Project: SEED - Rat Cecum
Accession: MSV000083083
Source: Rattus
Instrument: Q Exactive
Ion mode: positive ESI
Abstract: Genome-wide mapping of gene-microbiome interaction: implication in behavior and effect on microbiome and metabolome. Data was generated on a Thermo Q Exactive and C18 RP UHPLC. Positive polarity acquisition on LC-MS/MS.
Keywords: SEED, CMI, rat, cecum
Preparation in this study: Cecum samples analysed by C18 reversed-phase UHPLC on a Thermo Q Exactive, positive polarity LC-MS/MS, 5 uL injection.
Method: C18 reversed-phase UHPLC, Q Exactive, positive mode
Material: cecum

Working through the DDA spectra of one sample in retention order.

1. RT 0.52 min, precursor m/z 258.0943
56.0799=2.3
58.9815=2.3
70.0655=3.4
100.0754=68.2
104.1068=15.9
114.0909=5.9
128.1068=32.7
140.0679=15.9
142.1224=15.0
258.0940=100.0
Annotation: The ion is C9H17NNaO6+. This ion alone may not settle the call.

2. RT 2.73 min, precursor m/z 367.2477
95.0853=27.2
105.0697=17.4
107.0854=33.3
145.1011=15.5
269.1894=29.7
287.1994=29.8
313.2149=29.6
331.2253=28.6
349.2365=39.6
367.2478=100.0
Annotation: Main product ions: 349.2365 C21H33O4+, 287.1994 C19H27O2+, 269.1894 C19H25O+, 107.0854 C8H11+. The ion is C21H35O5+.

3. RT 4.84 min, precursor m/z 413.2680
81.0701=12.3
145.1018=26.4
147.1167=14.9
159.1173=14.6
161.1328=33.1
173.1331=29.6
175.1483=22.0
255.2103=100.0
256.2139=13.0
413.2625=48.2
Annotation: Fragments: 255.2103 C19H27+, 173.1331 C13H17+, 161.1328 C12H17+, 145.1018 C11H13+. The ion is C26H37O4+. Class: Steroids and steroid derivatives.

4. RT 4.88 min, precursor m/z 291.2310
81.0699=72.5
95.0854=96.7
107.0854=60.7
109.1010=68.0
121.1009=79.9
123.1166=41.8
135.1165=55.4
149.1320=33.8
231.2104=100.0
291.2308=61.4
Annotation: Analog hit: FA 20:3 | [M+H]+ | delta -16.0313 | -CH4. So [M+H]+ of C19H30O2. Treat the relationship as a lead only.

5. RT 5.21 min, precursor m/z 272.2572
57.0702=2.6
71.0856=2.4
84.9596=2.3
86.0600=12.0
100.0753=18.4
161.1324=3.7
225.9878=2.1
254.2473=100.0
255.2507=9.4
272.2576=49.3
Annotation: Assigned ions: 254.2473 C16H32NO+, 100.0753 C5H10NO+, 86.0600 C4H8NO+. Ion C16H34NO2+, likely [M+H]+ of C16H33NO2; structure open.
Possible structures for C16H33NO2 [M+H]+ (probability): CCCCCCCCCCCCN1CCOC(O)C1 (in silico) 11%; other 89%

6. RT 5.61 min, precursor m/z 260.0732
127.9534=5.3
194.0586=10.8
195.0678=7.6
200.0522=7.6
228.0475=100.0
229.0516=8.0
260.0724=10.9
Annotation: Peaks explained: 228.0475 C13H10NOS+, 200.0522 C12H10NS+. Ion C14H14NO2S+, likely [M+H]+ of C14H13NO2S; structure open.
